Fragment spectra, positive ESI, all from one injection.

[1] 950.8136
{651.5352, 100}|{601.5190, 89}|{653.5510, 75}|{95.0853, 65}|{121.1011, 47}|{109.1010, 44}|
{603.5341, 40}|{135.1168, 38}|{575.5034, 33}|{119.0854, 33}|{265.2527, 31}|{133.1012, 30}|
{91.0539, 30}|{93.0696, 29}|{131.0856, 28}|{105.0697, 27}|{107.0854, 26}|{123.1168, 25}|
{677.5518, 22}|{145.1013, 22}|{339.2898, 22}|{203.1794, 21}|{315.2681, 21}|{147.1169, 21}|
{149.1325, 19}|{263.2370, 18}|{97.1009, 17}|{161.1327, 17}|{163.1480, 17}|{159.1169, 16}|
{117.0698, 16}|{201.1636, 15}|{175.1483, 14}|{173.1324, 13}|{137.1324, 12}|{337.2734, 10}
Lipid: TG 58:7 (C61H104O6, [M+NH4]+). Retention time: 27.5 min.
Peak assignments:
- m/z 91.0539 C7H7+
- m/z 93.0696 C7H9+
- m/z 95.0853 C7H11+
- m/z 97.1009 C7H13+
- m/z 105.0697 C8H9+
- m/z 107.0854 C8H11+
- m/z 109.1010 C8H13+
- m/z 117.0698 C9H9+
- m/z 119.0854 C9H11+
- m/z 121.1011 C9H13+
- m/z 123.1168 C9H15+
- m/z 131.0856 C10H11+
- m/z 133.1012 C10H13+
- m/z 135.1168 C10H15+
- m/z 137.1324 C10H17+
- m/z 145.1013 C11H13+
- m/z 147.1169 C11H15+
- m/z 149.1325 C11H17+
- m/z 159.1169 C12H15+
- m/z 161.1327 C12H17+
- m/z 163.1480 C12H19+
- m/z 173.1324 C13H17+
- m/z 175.1483 C13H19+
- m/z 201.1636 C15H21+
- m/z 203.1794 C15H23+
- m/z 263.2370 C18H31O+
- m/z 265.2527 C18H33O+
- m/z 315.2681 C22H35O+
- m/z 337.2734 C21H37O3+
- m/z 339.2898 C21H39O3+
- m/z 575.5034 C37H67O4+
- m/z 601.5190 C39H69O4+
- m/z 603.5341 C39H71O4+
- m/z 651.5352 C43H71O4+
- m/z 653.5510 C43H73O4+
- m/z 677.5518 C45H73O4+

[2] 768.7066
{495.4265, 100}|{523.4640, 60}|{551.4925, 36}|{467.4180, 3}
Composition C47H94NO6+; not identified further. Class: Glycerolipids. Confidence 0.99. Retention time: 27.1 min.

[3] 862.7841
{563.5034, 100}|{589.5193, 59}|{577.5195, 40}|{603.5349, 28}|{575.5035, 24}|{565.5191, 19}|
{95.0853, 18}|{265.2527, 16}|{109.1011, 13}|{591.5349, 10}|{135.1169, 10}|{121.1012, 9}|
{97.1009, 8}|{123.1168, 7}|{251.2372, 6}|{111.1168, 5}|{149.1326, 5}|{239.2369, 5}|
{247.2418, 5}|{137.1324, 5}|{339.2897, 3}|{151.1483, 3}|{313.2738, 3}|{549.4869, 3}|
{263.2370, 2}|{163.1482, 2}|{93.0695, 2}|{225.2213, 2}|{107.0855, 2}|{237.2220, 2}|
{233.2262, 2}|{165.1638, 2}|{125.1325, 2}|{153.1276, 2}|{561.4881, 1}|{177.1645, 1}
Lipid: TG 51:2 (C54H100O6, [M+NH4]+). Retention time: 27.8 min.
Peak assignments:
- m/z 95.0853 C7H11+
- m/z 97.1009 C7H13+
- m/z 109.1011 C8H13+
- m/z 111.1168 C8H15+
- m/z 121.1012 C9H13+
- m/z 123.1168 C9H15+
- m/z 135.1169 C10H15+
- m/z 137.1324 C10H17+
- m/z 149.1326 C11H17+
- m/z 239.2369 C16H31O+
- m/z 247.2418 C18H31+
- m/z 251.2372 C17H31O+
- m/z 265.2527 C18H33O+
- m/z 563.5034 C36H67O4+
- m/z 565.5191 C36H69O4+
- m/z 575.5035 C37H67O4+
- m/z 577.5195 C37H69O4+
- m/z 589.5193 C38H69O4+
- m/z 591.5349 C38H71O4+
- m/z 603.5349 C39H71O4+

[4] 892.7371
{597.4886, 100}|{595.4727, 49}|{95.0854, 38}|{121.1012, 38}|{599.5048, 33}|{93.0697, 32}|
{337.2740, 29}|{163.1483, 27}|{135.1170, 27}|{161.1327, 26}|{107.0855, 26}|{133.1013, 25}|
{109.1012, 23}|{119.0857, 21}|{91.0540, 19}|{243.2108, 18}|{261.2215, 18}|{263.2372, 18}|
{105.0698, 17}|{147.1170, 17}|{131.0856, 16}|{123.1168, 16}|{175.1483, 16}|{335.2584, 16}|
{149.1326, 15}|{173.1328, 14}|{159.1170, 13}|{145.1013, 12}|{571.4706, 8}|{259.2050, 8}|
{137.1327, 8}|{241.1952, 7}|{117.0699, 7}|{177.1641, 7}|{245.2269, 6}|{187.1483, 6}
Lipid: TG 54:8 (C57H94O6, [M+NH4]+). Retention time: 26.1 min.
Peak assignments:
- m/z 91.0540 C7H7+
- m/z 93.0697 C7H9+
- m/z 95.0854 C7H11+
- m/z 105.0698 C8H9+
- m/z 107.0855 C8H11+
- m/z 109.1012 C8H13+
- m/z 117.0699 C9H9+
- m/z 119.0857 C9H11+
- m/z 121.1012 C9H13+
- m/z 123.1168 C9H15+
- m/z 131.0856 C10H11+
- m/z 133.1013 C10H13+
- m/z 135.1170 C10H15+
- m/z 137.1327 C10H17+
- m/z 145.1013 C11H13+
- m/z 147.1170 C11H15+
- m/z 149.1326 C11H17+
- m/z 159.1170 C12H15+
- m/z 161.1327 C12H17+
- m/z 163.1483 C12H19+
- m/z 173.1328 C13H17+
- m/z 175.1483 C13H19+
- m/z 177.1641 C13H21+
- m/z 187.1483 C14H19+
- m/z 241.1952 C18H25+
- m/z 243.2108 C18H27+
- m/z 245.2269 C18H29+
- m/z 259.2050 C18H27O+
- m/z 261.2215 C18H29O+
- m/z 263.2372 C18H31O+
- m/z 335.2584 C21H35O3+
- m/z 337.2740 C21H37O3+
- m/z 571.4706 C37H63O4+
- m/z 595.4727 C39H63O4+
- m/z 597.4886 C39H65O4+
- m/z 599.5048 C39H67O4+

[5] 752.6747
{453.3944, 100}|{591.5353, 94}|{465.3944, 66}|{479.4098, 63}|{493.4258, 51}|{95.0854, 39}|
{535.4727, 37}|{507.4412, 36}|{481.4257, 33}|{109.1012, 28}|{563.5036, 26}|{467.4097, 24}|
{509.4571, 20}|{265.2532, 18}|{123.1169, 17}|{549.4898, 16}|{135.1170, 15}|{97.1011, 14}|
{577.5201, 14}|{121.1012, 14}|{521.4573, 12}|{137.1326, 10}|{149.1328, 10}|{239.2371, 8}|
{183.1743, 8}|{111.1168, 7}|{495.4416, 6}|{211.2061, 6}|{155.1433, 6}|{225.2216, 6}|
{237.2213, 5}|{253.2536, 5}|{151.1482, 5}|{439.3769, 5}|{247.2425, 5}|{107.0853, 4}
Lipid: TG 43:1 (C46H86O6, [M+NH4]+). Retention time: 26.3 min.
Peak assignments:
- m/z 95.0854 C7H11+
- m/z 97.1011 C7H13+
- m/z 107.0853 C8H11+
- m/z 109.1012 C8H13+
- m/z 111.1168 C8H15+
- m/z 121.1012 C9H13+
- m/z 123.1169 C9H15+
- m/z 135.1170 C10H15+
- m/z 137.1326 C10H17+
- m/z 149.1328 C11H17+
- m/z 151.1482 C11H19+
- m/z 155.1433 C10H19O+
- m/z 183.1743 C12H23O+
- m/z 211.2061 C14H27O+
- m/z 225.2216 C15H29O+
- m/z 237.2213 C16H29O+
- m/z 239.2371 C16H31O+
- m/z 247.2425 C18H31+
- m/z 253.2536 C17H33O+
- m/z 265.2532 C18H33O+
- m/z 439.3769 C27H51O4+
- m/z 453.3944 C28H53O4+
- m/z 465.3944 C29H53O4+
- m/z 467.4097 C29H55O4+
- m/z 479.4098 C30H55O4+
- m/z 481.4257 C30H57O4+
- m/z 493.4258 C31H57O4+
- m/z 495.4416 C31H59O4+
- m/z 507.4412 C32H59O4+
- m/z 509.4571 C32H61O4+
- m/z 521.4573 C33H61O4+
- m/z 535.4727 C34H63O4+
- m/z 549.4898 C35H65O4+
- m/z 563.5036 C36H67O4+
- m/z 577.5201 C37H69O4+
- m/z 591.5353 C38H71O4+

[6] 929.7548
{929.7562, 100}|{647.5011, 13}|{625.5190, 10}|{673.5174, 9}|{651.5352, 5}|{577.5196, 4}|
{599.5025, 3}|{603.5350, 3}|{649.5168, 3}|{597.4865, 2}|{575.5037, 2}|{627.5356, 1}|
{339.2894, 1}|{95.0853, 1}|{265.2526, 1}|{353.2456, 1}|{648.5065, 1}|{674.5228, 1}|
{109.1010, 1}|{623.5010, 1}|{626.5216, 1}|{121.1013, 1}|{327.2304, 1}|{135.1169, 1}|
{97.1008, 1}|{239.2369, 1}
Tentative composition C59H102NaO6+. Retention time: 27.6 min.
Peak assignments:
- m/z 95.0853 C7H11+
- m/z 97.1008 C7H13+
- m/z 109.1010 C8H13+
- m/z 121.1013 C9H13+
- m/z 135.1169 C10H15+
- m/z 265.2526 C18H33O+
- m/z 339.2894 C21H39O3+
- m/z 353.2456 C22H34NaO2+
- m/z 575.5037 C37H67O4+
- m/z 577.5196 C37H69O4+
- m/z 603.5350 C39H71O4+
- m/z 627.5356 C41H71O4+
- m/z 651.5352 C43H71O4+
- m/z 673.5174 C43H70NaO4+
- m/z 929.7562 C59H102NaO6+ (precursor)

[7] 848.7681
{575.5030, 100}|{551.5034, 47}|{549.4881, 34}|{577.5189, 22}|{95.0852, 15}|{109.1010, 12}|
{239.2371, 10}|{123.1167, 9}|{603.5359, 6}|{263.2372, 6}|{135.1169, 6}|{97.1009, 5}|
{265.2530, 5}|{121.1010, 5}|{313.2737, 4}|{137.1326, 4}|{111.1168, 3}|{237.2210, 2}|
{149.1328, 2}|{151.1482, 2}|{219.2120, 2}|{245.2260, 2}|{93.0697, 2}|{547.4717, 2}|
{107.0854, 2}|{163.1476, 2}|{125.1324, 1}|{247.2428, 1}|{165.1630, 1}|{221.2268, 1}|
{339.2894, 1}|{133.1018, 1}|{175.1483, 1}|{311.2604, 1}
[M+NH4]+ of TG 50:2, C53H98O6 (rule-based lipid annotation). Retention time: 27.7 min.
Peak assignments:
- m/z 95.0852 C7H11+
- m/z 97.1009 C7H13+
- m/z 109.1010 C8H13+
- m/z 121.1010 C9H13+
- m/z 123.1167 C9H15+
- m/z 135.1169 C10H15+
- m/z 137.1326 C10H17+
- m/z 239.2371 C16H31O+
- m/z 263.2372 C18H31O+
- m/z 265.2530 C18H33O+
- m/z 313.2737 C19H37O3+
- m/z 549.4881 C35H65O4+
- m/z 551.5034 C35H67O4+
- m/z 575.5030 C37H67O4+
- m/z 577.5189 C37H69O4+
- m/z 603.5359 C39H71O4+

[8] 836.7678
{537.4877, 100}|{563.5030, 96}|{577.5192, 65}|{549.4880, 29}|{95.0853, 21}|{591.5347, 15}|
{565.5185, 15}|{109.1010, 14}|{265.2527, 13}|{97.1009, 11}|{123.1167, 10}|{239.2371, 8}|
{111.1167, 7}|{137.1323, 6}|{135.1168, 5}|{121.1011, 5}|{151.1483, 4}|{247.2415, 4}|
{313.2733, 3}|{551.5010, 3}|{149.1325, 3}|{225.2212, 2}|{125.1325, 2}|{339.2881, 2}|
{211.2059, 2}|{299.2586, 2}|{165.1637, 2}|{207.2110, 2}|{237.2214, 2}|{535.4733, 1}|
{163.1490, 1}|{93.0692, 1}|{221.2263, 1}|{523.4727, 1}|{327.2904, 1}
[M+NH4]+ of TG 49:1, C52H98O6 (rule-based lipid annotation). Retention time: 27.8 min.
Peak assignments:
- m/z 95.0853 C7H11+
- m/z 97.1009 C7H13+
- m/z 109.1010 C8H13+
- m/z 111.1167 C8H15+
- m/z 121.1011 C9H13+
- m/z 123.1167 C9H15+
- m/z 135.1168 C10H15+
- m/z 137.1323 C10H17+
- m/z 239.2371 C16H31O+
- m/z 265.2527 C18H33O+
- m/z 537.4877 C34H65O4+
- m/z 549.4880 C35H65O4+
- m/z 563.5030 C36H67O4+
- m/z 565.5185 C36H69O4+
- m/z 577.5192 C37H69O4+
- m/z 591.5347 C38H71O4+

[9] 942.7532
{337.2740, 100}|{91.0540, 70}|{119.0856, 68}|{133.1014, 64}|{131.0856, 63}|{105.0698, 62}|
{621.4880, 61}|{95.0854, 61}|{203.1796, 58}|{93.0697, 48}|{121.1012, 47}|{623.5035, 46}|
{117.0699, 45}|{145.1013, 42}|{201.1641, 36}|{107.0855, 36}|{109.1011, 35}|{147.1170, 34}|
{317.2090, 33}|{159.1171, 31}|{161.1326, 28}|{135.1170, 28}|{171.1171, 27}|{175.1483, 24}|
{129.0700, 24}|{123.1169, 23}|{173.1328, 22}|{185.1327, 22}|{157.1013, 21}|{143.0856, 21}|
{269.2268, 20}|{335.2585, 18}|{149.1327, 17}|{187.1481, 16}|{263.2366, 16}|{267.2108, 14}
triacylglycerol; TG 58:11; C61H96O6; [M+NH4]+. Retention time: 26.1 min.
Peak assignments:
- m/z 91.0540 C7H7+
- m/z 93.0697 C7H9+
- m/z 95.0854 C7H11+
- m/z 105.0698 C8H9+
- m/z 107.0855 C8H11+
- m/z 109.1011 C8H13+
- m/z 117.0699 C9H9+
- m/z 119.0856 C9H11+
- m/z 121.1012 C9H13+
- m/z 123.1169 C9H15+
- m/z 129.0700 C10H9+
- m/z 131.0856 C10H11+
- m/z 133.1014 C10H13+
- m/z 135.1170 C10H15+
- m/z 143.0856 C11H11+
- m/z 145.1013 C11H13+
- m/z 147.1170 C11H15+
- m/z 149.1327 C11H17+
- m/z 157.1013 C12H13+
- m/z 159.1171 C12H15+
- m/z 161.1326 C12H17+
- m/z 171.1171 C13H15+
- m/z 173.1328 C13H17+
- m/z 175.1483 C13H19+
- m/z 185.1327 C14H17+
- m/z 187.1481 C14H19+
- m/z 201.1641 C15H21+
- m/z 203.1796 C15H23+
- m/z 263.2366 C18H31O+
- m/z 267.2108 C20H27+
- m/z 269.2268 C20H29+
- m/z 335.2585 C21H35O3+
- m/z 337.2740 C21H37O3+
- m/z 621.4880 C41H65O4+
- m/z 623.5035 C41H67O4+

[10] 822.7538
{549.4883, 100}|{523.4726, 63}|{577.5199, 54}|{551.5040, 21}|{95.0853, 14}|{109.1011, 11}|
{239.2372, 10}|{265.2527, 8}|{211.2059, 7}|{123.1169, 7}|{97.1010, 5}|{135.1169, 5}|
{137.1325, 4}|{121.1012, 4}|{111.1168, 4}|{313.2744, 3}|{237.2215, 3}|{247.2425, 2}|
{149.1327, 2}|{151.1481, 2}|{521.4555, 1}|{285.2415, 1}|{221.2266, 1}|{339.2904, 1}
Lipid: TG 48:1 (C51H96O6, [M+NH4]+). Retention time: 27.6 min.
Peak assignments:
- m/z 95.0853 C7H11+
- m/z 97.1010 C7H13+
- m/z 109.1011 C8H13+
- m/z 121.1012 C9H13+
- m/z 123.1169 C9H15+
- m/z 135.1169 C10H15+
- m/z 137.1325 C10H17+
- m/z 211.2059 C14H27O+
- m/z 239.2372 C16H31O+
- m/z 265.2527 C18H33O+
- m/z 523.4726 C33H63O4+
- m/z 549.4883 C35H65O4+
- m/z 551.5040 C35H67O4+
- m/z 577.5199 C37H69O4+

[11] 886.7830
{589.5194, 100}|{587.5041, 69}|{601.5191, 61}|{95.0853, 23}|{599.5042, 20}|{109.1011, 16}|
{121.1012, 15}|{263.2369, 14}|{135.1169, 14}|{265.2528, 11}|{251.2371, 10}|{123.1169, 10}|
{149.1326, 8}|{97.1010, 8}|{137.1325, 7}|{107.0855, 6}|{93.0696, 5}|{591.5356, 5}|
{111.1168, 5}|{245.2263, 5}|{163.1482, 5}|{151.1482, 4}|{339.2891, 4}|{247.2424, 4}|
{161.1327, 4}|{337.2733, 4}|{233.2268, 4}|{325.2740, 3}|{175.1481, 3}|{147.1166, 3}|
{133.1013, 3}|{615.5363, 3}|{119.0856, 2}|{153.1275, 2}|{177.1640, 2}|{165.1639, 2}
triacylglycerol; TG 53:4; C56H100O6; [M+NH4]+. Retention time: 27.5 min.
Peak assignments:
- m/z 93.0696 C7H9+
- m/z 95.0853 C7H11+
- m/z 97.1010 C7H13+
- m/z 107.0855 C8H11+
- m/z 109.1011 C8H13+
- m/z 111.1168 C8H15+
- m/z 121.1012 C9H13+
- m/z 123.1169 C9H15+
- m/z 135.1169 C10H15+
- m/z 137.1325 C10H17+
- m/z 149.1326 C11H17+
- m/z 151.1482 C11H19+
- m/z 161.1327 C12H17+
- m/z 163.1482 C12H19+
- m/z 245.2263 C18H29+
- m/z 247.2424 C18H31+
- m/z 251.2371 C17H31O+
- m/z 263.2369 C18H31O+
- m/z 265.2528 C18H33O+
- m/z 339.2891 C21H39O3+
- m/z 587.5041 C38H67O4+
- m/z 589.5194 C38H69O4+
- m/z 591.5356 C38H71O4+
- m/z 599.5042 C39H67O4+
- m/z 601.5191 C39H69O4+

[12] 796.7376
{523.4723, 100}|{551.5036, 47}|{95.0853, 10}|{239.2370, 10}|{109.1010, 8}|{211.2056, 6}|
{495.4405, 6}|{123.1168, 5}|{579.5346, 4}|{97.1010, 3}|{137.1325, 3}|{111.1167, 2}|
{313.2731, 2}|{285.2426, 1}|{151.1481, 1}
Lipid: TG 46:0 (C49H94O6, [M+NH4]+). Retention time: 27.7 min.
Peak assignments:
- m/z 95.0853 C7H11+
- m/z 109.1010 C8H13+
- m/z 123.1168 C9H15+
- m/z 211.2056 C14H27O+
- m/z 239.2370 C16H31O+
- m/z 495.4405 C31H59O4+
- m/z 523.4723 C33H63O4+
- m/z 551.5036 C35H67O4+
- m/z 579.5346 C37H71O4+

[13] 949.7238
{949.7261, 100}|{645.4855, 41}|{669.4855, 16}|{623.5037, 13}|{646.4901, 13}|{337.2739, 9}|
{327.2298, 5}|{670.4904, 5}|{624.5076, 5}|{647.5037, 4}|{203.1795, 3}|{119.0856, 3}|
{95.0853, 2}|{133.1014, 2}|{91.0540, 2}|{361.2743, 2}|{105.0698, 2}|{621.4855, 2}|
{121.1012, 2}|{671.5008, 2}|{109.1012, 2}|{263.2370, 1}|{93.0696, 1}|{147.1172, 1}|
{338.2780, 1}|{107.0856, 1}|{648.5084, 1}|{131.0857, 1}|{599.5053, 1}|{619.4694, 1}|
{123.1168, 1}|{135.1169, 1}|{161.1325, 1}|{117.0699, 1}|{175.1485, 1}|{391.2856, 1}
Tentative composition C61H98NaO6+. Retention time: 26.5 min.
Peak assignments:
- m/z 91.0540 C7H7+
- m/z 95.0853 C7H11+
- m/z 119.0856 C9H11+
- m/z 133.1014 C10H13+
- m/z 203.1795 C15H23+
- m/z 327.2298 C20H32NaO2+
- m/z 337.2739 C21H37O3+
- m/z 361.2743 C23H37O3+
- m/z 949.7261 C61H98NaO6+ (precursor)

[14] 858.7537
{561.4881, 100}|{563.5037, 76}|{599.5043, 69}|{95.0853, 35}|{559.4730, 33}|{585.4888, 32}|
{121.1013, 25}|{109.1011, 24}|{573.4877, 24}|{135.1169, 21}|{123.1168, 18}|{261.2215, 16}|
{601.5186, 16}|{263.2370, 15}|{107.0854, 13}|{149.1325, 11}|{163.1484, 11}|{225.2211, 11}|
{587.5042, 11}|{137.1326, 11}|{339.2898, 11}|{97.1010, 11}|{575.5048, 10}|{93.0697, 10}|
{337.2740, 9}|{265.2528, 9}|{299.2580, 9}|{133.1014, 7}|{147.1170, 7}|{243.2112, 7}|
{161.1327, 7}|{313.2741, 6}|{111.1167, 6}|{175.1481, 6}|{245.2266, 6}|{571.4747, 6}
triacylglycerol; TG 51:4; C54H96O6; [M+NH4]+. Retention time: 27.1 min.
Peak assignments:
- m/z 93.0697 C7H9+
- m/z 95.0853 C7H11+
- m/z 97.1010 C7H13+
- m/z 107.0854 C8H11+
- m/z 109.1011 C8H13+
- m/z 111.1167 C8H15+
- m/z 121.1013 C9H13+
- m/z 123.1168 C9H15+
- m/z 133.1014 C10H13+
- m/z 135.1169 C10H15+
- m/z 137.1326 C10H17+
- m/z 147.1170 C11H15+
- m/z 149.1325 C11H17+
- m/z 161.1327 C12H17+
- m/z 163.1484 C12H19+
- m/z 175.1481 C13H19+
- m/z 225.2211 C15H29O+
- m/z 243.2112 C18H27+
- m/z 245.2266 C18H29+
- m/z 261.2215 C18H29O+
- m/z 263.2370 C18H31O+
- m/z 265.2528 C18H33O+
- m/z 299.2580 C18H35O3+
- m/z 313.2741 C19H37O3+
- m/z 337.2740 C21H37O3+
- m/z 339.2898 C21H39O3+
- m/z 559.4730 C36H63O4+
- m/z 561.4881 C36H65O4+
- m/z 563.5037 C36H67O4+
- m/z 573.4877 C37H65O4+
- m/z 575.5048 C37H67O4+
- m/z 585.4888 C38H65O4+
- m/z 587.5042 C38H67O4+
- m/z 599.5043 C39H67O4+
- m/z 601.5186 C39H69O4+

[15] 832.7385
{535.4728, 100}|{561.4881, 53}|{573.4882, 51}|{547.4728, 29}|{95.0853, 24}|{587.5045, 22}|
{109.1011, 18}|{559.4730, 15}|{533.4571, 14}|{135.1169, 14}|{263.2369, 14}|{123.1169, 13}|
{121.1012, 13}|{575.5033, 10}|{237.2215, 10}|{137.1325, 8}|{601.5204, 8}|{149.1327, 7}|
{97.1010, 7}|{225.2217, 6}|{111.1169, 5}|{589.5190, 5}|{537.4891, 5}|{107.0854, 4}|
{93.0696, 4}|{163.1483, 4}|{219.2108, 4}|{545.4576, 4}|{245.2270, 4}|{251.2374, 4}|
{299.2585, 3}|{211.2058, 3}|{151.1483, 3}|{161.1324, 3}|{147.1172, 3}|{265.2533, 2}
Level 3: TG 49:3 | C52H94O6 | [M+NH4]+. Retention time: 26.9 min.
Peak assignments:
- m/z 93.0696 C7H9+
- m/z 95.0853 C7H11+
- m/z 97.1010 C7H13+
- m/z 107.0854 C8H11+
- m/z 109.1011 C8H13+
- m/z 111.1169 C8H15+
- m/z 121.1012 C9H13+
- m/z 123.1169 C9H15+
- m/z 135.1169 C10H15+
- m/z 137.1325 C10H17+
- m/z 149.1327 C11H17+
- m/z 163.1483 C12H19+
- m/z 219.2108 C16H27+
- m/z 225.2217 C15H29O+
- m/z 237.2215 C16H29O+
- m/z 263.2369 C18H31O+
- m/z 533.4571 C34H61O4+
- m/z 535.4728 C34H63O4+
- m/z 537.4891 C34H65O4+
- m/z 547.4728 C35H63O4+
- m/z 559.4730 C36H63O4+
- m/z 561.4881 C36H65O4+
- m/z 573.4882 C37H65O4+
- m/z 575.5033 C37H67O4+
- m/z 587.5045 C38H67O4+
- m/z 589.5190 C38H69O4+
- m/z 601.5204 C39H69O4+

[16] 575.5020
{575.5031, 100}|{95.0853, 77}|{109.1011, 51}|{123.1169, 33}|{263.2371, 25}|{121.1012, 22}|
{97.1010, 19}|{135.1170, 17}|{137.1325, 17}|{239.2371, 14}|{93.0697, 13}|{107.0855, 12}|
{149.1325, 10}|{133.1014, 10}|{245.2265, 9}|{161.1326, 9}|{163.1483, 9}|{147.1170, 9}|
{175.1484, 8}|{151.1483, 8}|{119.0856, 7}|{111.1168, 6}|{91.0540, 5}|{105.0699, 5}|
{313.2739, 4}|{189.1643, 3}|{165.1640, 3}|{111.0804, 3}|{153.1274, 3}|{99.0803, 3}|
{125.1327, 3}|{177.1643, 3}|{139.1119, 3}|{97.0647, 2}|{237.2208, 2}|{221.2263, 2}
Composition C37H67O4+; not identified further. Class: Glycerolipids. Confidence 0.99. Retention time: 27.3 min.
Peak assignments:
- m/z 91.0540 C7H7+
- m/z 93.0697 C7H9+
- m/z 95.0853 C7H11+
- m/z 97.1010 C7H13+
- m/z 105.0699 C8H9+
- m/z 107.0855 C8H11+
- m/z 109.1011 C8H13+
- m/z 111.1168 C8H15+
- m/z 119.0856 C9H11+
- m/z 121.1012 C9H13+
- m/z 123.1169 C9H15+
- m/z 133.1014 C10H13+
- m/z 135.1170 C10H15+
- m/z 137.1325 C10H17+
- m/z 147.1170 C11H15+
- m/z 149.1325 C11H17+
- m/z 151.1483 C11H19+
- m/z 161.1326 C12H17+
- m/z 163.1483 C12H19+
- m/z 165.1640 C12H21+
- m/z 175.1484 C13H19+
- m/z 189.1643 C14H21+
- m/z 239.2371 C16H31O+
- m/z 245.2265 C18H29+
- m/z 263.2371 C18H31O+
- m/z 313.2739 C19H37O3+
- m/z 575.5031 C37H67O4+ (precursor)

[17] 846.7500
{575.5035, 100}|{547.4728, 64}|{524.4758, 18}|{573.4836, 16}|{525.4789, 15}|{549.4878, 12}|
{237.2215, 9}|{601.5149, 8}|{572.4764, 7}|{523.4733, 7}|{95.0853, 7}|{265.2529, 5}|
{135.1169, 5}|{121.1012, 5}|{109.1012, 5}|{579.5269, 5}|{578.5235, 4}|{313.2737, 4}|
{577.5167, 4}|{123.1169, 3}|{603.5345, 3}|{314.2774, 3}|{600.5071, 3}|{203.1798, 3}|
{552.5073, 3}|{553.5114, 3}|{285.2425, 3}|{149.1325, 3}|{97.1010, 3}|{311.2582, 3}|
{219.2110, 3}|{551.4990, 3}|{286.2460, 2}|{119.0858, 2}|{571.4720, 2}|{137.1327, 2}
Lipid: TG 50:3 (C53H96O6, [M+NH4]+). Retention time: 27.1 min.
Peak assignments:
- m/z 95.0853 C7H11+
- m/z 109.1012 C8H13+
- m/z 121.1012 C9H13+
- m/z 135.1169 C10H15+
- m/z 237.2215 C16H29O+
- m/z 265.2529 C18H33O+
- m/z 523.4733 C33H63O4+
- m/z 547.4728 C35H63O4+
- m/z 549.4878 C35H65O4+
- m/z 575.5035 C37H67O4+

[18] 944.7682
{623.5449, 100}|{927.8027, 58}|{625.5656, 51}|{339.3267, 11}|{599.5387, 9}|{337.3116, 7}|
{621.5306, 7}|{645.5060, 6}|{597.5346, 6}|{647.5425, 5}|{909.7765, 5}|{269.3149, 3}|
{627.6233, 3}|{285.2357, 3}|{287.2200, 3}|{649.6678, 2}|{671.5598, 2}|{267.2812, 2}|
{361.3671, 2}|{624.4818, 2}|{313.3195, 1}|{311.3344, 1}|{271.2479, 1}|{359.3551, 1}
Composition C61H102NO6+; not identified further. Confidence 0.91. Retention time: 26.6 min.
Peak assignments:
- m/z 339.3267 C22H43O2+
- m/z 599.5387 C40H71O3+
- m/z 623.5449 C45H69N+•
- m/z 645.5060 C40H69O6+
- m/z 647.5425 C44H71O3+

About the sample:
Species: Homo sapiens
Acquired on: LTQ Velos ETD
Clinical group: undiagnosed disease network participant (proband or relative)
Material: blood plasma
Method: LC-MS/MS lipidomics, positive mode
Project: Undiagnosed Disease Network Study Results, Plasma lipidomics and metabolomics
